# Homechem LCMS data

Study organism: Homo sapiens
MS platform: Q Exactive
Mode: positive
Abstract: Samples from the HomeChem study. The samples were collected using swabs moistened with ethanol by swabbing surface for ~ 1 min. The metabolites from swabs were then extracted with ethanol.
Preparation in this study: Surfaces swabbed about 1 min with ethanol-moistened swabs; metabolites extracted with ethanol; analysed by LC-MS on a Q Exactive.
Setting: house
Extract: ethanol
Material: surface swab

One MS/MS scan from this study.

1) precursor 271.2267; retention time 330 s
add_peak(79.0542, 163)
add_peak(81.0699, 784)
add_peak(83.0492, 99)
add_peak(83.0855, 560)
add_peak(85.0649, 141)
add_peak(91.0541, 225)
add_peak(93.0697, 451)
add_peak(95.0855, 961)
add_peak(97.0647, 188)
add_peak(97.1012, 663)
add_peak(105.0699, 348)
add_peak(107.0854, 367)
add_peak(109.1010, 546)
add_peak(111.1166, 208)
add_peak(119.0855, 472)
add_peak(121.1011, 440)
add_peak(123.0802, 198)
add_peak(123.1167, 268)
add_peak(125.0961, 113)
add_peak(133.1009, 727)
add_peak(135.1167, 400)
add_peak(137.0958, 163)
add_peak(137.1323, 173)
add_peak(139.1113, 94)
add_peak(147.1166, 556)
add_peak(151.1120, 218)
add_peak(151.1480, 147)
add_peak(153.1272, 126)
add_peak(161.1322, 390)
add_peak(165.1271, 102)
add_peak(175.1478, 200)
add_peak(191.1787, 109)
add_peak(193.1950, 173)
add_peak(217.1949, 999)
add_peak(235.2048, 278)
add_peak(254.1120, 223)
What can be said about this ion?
Fragment formulas: 217.1949 C16H25+, 95.0855 C7H11+, 81.0699 C6H9+. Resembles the [M+H]+ spectrum of 3,15-dihydroxyhexadecanoic acid (CC(O)CCCCCCCCCCCC(O)CC(=O)O, m/z 289.2373); the precursor differs by -H2O. 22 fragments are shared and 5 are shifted. That gives C16H31O3+. Treat the relationship as a lead only.
